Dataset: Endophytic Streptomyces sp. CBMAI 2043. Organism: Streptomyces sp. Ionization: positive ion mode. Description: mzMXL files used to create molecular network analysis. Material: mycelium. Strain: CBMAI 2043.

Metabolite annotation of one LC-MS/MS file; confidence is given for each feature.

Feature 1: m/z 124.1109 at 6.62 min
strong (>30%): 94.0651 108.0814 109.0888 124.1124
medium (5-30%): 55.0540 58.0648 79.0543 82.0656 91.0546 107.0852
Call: Composition C8H14N+; not identified further. Confidence 1.00.

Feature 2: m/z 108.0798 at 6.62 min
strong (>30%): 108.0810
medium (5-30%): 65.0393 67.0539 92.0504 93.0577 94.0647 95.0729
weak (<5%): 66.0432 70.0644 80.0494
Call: Assigned ions: 94.0647 C6H8N+, 92.0504 C6H6N+, 67.0539 C5H7+. Composition C7H10N+; not identified further. Confidence 0.99.

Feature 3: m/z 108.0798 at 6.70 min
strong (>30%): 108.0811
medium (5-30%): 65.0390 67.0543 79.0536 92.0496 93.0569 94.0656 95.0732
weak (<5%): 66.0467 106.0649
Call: Assigned ions: 94.0656 C6H8N+, 92.0496 C6H6N+, 79.0536 C6H7+, 67.0543 C5H7+, 65.0390 C5H5+. Composition C7H10N+; not identified further. Class: Pyridines and derivatives. Confidence 0.99.

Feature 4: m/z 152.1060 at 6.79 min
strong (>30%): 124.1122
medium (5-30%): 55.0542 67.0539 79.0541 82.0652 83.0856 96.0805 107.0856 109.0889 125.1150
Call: Composition C9H14NO+; not identified further. Confidence 0.99.

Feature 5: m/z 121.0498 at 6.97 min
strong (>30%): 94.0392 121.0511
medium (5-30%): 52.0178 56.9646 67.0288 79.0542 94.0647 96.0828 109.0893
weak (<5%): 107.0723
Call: Assigned ions: 94.0392 C4H4N3+, 67.0288 C3H3N2+, 52.0178 C3H2N+. Ion C5H5N4+, likely [M+H]+ of C5H4N4; structure open. Confidence 0.98.
Ranked candidates for C5H4N4 [M+H]+: Purine, c1ncc2nc[nH]c2n1, p=0.19 | 1H-pyrrolo[2,3-d]imidazol-5-imine, N=C1C=c2[nH]cnc2=N1, p=0.06 | 2-(1H-azirin-2-yl)-1,3,5-triazine, C1=C(c2ncncn2)N1, p=0.04 | 2,4,7,8-tetrazabicyclo[4.2.1]nona-1(8),2,4,6(9)-tetraene, C1=NC=Nc2cc1[nH]n2, p=0.04 | not listed, p=0.67

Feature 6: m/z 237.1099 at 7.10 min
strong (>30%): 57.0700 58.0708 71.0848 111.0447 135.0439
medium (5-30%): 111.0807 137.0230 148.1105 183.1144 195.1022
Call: Composition C13H17O4+; not identified further. Confidence 0.97.
Ranked candidates for C13H16O4 [M+H]+: COc1cc2c(cc1OC)C(=O)CC(C)(C)O2, p=0.13 | not listed, p=0.87

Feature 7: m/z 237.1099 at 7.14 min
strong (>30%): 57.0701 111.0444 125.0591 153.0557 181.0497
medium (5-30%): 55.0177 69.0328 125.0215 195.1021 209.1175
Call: Composition C13H17O4+; not identified further. Confidence 0.98.

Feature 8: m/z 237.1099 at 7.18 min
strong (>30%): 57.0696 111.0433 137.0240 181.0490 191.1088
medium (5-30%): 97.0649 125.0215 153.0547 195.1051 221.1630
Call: Peaks explained: 181.0490 C9H9O4+, 153.0547 C8H9O3+, 137.0240 C7H5O3+, 111.0433 C6H7O2+, 97.0649 C6H9O+, 57.0696 C4H9+. Composition C13H17O4+; not identified further. Confidence 0.99.

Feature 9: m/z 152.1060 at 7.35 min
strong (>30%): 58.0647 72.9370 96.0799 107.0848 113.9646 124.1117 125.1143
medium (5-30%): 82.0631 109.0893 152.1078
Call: Fragments: 124.1117 C8H14N+, 107.0848 C8H11+, 96.0799 C6H10N+, 58.0647 C3H8N+. Composition C9H14NO+; not identified further. Confidence 1.00.

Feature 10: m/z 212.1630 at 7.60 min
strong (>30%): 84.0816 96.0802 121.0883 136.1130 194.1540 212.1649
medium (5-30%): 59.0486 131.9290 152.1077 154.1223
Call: Composition C12H22NO2+; not identified further. Confidence 1.00.

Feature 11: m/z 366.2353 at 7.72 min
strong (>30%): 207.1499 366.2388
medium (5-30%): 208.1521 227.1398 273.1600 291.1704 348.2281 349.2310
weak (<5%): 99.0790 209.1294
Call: Ion C19H32N3O4+, likely [M+H]+ of C19H31N3O4; structure open. Confidence 0.89.

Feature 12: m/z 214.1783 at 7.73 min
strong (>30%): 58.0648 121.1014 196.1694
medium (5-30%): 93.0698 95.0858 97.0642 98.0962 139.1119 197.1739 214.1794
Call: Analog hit: 3-hydroxynonanoyl alanine | CCCCCCC(O)CC(=O)NC(C)C(=O)O | [M+H]+ | delta -31.9898 | -O2. Formula C12H23NO2, [M+H]+. The formula is firmer than the structure.
